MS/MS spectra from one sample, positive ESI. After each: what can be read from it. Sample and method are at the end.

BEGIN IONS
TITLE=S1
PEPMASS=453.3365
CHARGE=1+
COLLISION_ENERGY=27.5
55.055 5 C4H7+
67.055 7 C5H7+
69.071 9 C5H9+
81.071 16 C6H9+
93.070 12 C7H9+
95.086 19 C7H11+
105.070 16 C8H9+
107.086 17 C8H11+
109.102 14 C8H13+
119.086 21 C9H11+
121.101 14 C9H13+
123.117 7 C9H15+
131.086 8 C10H11+
133.101 16 C10H13+
135.117 8 C10H15+
145.101 11 C11H13+
147.117 8 C11H15+
149.133 6 C11H17+
157.101 8 C12H13+
159.117 9 C12H15+
161.133 7 C12H17+
171.117 5 C13H15+
173.133 8 C13H17+
175.148 21 C13H19+
187.149 8 C14H19+
189.164 12 C14H21+
191.179 6 C14H23+
199.148 6 C15H19+
201.164 7 C15H21+
215.180 11 C16H23+
217.159 15 C15H21O+
219.174 6 C15H23O+
389.320 8 C29H41+ (loss of CH2O2 + H2O)
407.332 21 C29H43O+ (loss of CH2O2)
435.327 20 C30H43O2+ (loss of H2O)
453.337 100 C30H45O3+ (precursor)
END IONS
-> The ion is C30H45O3+. Class: Prenol lipids.

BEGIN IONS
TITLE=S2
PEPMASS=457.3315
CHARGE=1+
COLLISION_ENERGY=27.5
55.055 18 C4H7+
67.055 31 C5H7+
69.071 39 C5H9+
79.055 32 C6H7+
81.071 76 C6H9+
83.086 15 C6H11+
91.055 20 C7H7+
93.070 54 C7H9+
95.086 100 C7H11+
105.070 57 C8H9+
107.086 86 C8H11+
109.102 63 C8H13+
119.086 70 C9H11+
121.065 16 C8H9O+
121.101 81 C9H13+
123.118 30 C9H15+
131.086 22 C10H11+
133.101 54 C10H13+
135.117 57 C10H15+
145.102 37 C11H13+
147.117 40 C11H15+
149.133 27 C11H17+
157.101 19 C12H13+
159.117 32 C12H15+
161.133 33 C12H17+
163.148 23 C12H19+
173.133 29 C13H17+
175.148 29 C13H19+
177.164 25 C13H21+
187.149 25 C14H19+
189.164 45 C14H21+
199.148 16 C15H19+
201.164 16 C15H21+
207.174 22 C14H23O+
233.154 17 C15H21O2+
439.312 59
END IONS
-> The ion is C29H45O4+.

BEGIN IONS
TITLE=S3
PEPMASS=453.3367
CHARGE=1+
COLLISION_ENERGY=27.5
67.055 10 C5H7+
69.071 12 C5H9+
81.071 24 C6H9+
91.055 8 C7H7+
93.071 16 C7H9+
95.086 35 C7H11+
105.070 14 C8H9+
107.086 26 C8H11+
109.102 16 C8H13+
119.086 18 C9H11+
121.102 16 C9H13+
123.117 9 C9H15+
131.086 9 C10H11+
133.101 11 C10H13+
135.080 7 C9H11O+
135.117 12 C10H15+
137.133 9 C10H17+
145.101 9 C11H13+
147.117 13 C11H15+
149.133 10 C11H17+
161.133 10 C12H17+
163.148 35 C12H19+
175.149 8 C13H19+
177.164 7 C13H21+
187.148 8 C14H19+
215.179 9 C16H23+
219.174 8 C15H23O+
221.190 8 C15H25O+
253.196 9 C19H25+
271.206 27 C19H27O+
281.190 14 C20H25O+
407.331 12 C29H43O+ (loss of CH2O2)
417.316 8 C30H41O+ (loss of 2 H2O)
425.342 47 C29H45O2+ (loss of CO)
435.327 28 C30H43O2+ (loss of H2O)
453.337 100 C30H45O3+ (precursor)
END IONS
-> The ion is C30H45O3+.

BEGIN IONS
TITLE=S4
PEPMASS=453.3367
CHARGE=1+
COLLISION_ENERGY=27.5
67.055 10 C5H7+
69.071 9 C5H9+
79.055 7 C6H7+
81.071 18 C6H9+
91.055 8 C7H7+
93.071 18 C7H9+
95.086 22 C7H11+
105.070 28 C8H9+
107.086 25 C8H11+
109.102 16 C8H13+
119.086 35 C9H11+
121.065 10 C8H9O+
121.102 16 C9H13+
123.117 10 C9H15+
131.086 9 C10H11+
133.102 18 C10H13+
135.117 13 C10H15+
145.101 13 C11H13+
147.117 11 C11H15+
149.133 11 C11H17+
159.117 12 C12H15+
161.133 7 C12H17+
173.132 9 C13H17+
175.149 26 C13H19+
177.163 9 C13H21+
187.148 9 C14H19+
189.164 22 C14H21+
201.164 15 C15H21+
213.164 9 C16H21+
219.174 27 C15H23O+
233.154 11 C15H21O2+
235.169 8
389.320 11 C29H41+ (loss of CH2O2 + H2O)
407.331 19 C29H43O+ (loss of CH2O2)
435.326 48 C30H43O2+ (loss of H2O)
453.337 100 C30H45O3+ (precursor)
END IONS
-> The ion is C30H45O3+. Class: Prenol lipids.

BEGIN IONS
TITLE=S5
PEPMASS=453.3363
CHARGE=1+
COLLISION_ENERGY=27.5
55.055 2
67.055 6 C5H7+
69.071 5 C5H9+
79.055 4
81.071 7 C6H9+
83.086 2
91.055 3
93.071 6 C7H9+
95.086 34 C7H11+
105.070 8 C8H9+
107.086 16 C8H11+
109.065 2
109.102 8 C8H13+
119.086 8 C9H11+
121.102 9 C9H13+
123.081 43 C8H11O+
125.096 4 C8H13O+
131.086 4 C10H11+
133.101 5 C10H13+
135.081 7 C9H11O+
135.117 5 C10H15+
145.101 7 C11H13+
147.117 15 C11H15+
159.117 7 C12H15+
161.133 5 C12H17+
173.133 12 C13H17+
175.148 5 C13H19+
191.180 2
201.164 18 C15H21+
219.174 100 C15H23O+
267.090 3
271.206 5 C19H27O+
285.101 4
286.104 2
435.328 5 C30H43O2+ (loss of H2O)
453.337 25 C30H45O3+ (precursor)
END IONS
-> Best ion formula, uncertain: C30H45O3+.

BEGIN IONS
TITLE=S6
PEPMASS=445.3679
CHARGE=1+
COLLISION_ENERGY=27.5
55.055 15 C4H7+
67.055 24 C5H7+
69.071 19 C5H9+
79.055 12 C6H7+
81.071 54 C6H9+
83.086 13 C6H11+
91.054 13 C7H7+
93.071 25 C7H9+
95.086 100 C7H11+
105.070 21 C8H9+
107.086 32 C8H11+
109.102 52 C8H13+
119.086 27 C9H11+
121.101 33 C9H13+
123.117 41 C9H15+
133.101 23 C10H13+
135.117 25 C10H15+
137.133 15 C10H17+
145.101 12 C11H13+
147.117 19 C11H15+
149.133 17 C11H17+
159.117 12 C12H15+
161.132 14 C12H17+
163.148 19 C12H19+
175.148 10 C13H19+
177.164 11 C13H21+
187.148 10 C14H19+
201.164 13 C15H21+
203.180 18 C15H23+
219.175 10 C15H23O+
221.190 20 C15H25O+
233.154 9 C15H21O2+
399.363 46 C28H47O+ (loss of CH2O2)
409.351 27
427.360 58
445.371 19 C29H49O3+ (precursor)
END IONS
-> The ion is C29H49O3+.

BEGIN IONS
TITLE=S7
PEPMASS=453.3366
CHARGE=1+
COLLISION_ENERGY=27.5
67.055 10 C5H7+
69.071 10 C5H9+
81.071 17 C6H9+
91.055 11 C7H7+
93.071 19 C7H9+
95.086 24 C7H11+
105.070 26 C8H9+
107.086 28 C8H11+
109.102 19 C8H13+
119.086 30 C9H11+
121.101 24 C9H13+
131.086 11 C10H11+
133.101 14 C10H13+
135.117 11 C10H15+
145.101 16 C11H13+
147.117 21 C11H15+
157.101 11 C12H13+
159.117 16 C12H15+
161.133 20 C12H17+
163.149 10 C12H19+
171.117 11 C13H15+
173.133 11 C13H17+
175.148 18 C13H19+
187.148 17 C14H19+
189.164 9 C14H21+
201.164 10 C15H21+
227.180 10 C17H23+
229.195 13 C17H25+
241.195 11 C18H25+
253.195 9 C19H25+
255.211 9 C19H27+
267.211 10 C20H27+
389.321 20 C29H41+ (loss of CH2O2 + H2O)
407.331 42 C29H43O+ (loss of CH2O2)
435.326 49 C30H43O2+ (loss of H2O)
453.337 100 C30H45O3+ (precursor)
END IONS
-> The ion is C30H45O3+. Class: Prenol lipids.

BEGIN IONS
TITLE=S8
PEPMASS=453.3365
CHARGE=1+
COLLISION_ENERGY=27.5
67.055 13 C5H7+
69.071 14 C5H9+
81.071 28 C6H9+
91.055 11 C7H7+
93.070 20 C7H9+
95.086 44 C7H11+
105.070 27 C8H9+
107.086 30 C8H11+
109.102 23 C8H13+
119.086 34 C9H11+
121.101 20 C9H13+
123.117 9 C9H15+
131.086 11 C10H11+
133.101 20 C10H13+
135.117 14 C10H15+
143.086 9 C11H11+
145.101 17 C11H13+
147.117 19 C11H15+
149.133 14 C11H17+
157.101 10 C12H13+
159.117 14 C12H15+
161.133 11 C12H17+
163.148 17 C12H19+
173.133 10 C13H17+
175.148 20 C13H19+
177.164 14 C13H21+
187.148 13 C14H19+
189.164 14 C14H21+
201.164 19 C15H21+
213.164 10 C16H21+
221.190 18 C15H25O+
389.321 10 C29H41+ (loss of CH2O2 + H2O)
407.332 20 C29H43O+ (loss of CH2O2)
425.342 11 C29H45O2+ (loss of CO)
435.327 39 C30H43O2+ (loss of H2O)
453.337 100 C30H45O3+ (precursor)
END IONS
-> The ion is C30H45O3+. Class: Prenol lipids.

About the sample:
Study organism: Camellia sinensis
Acquired on: Q Exactive
Data set: Reference metabolome of Camellia sinensis, several tissues, redundant spectra removed
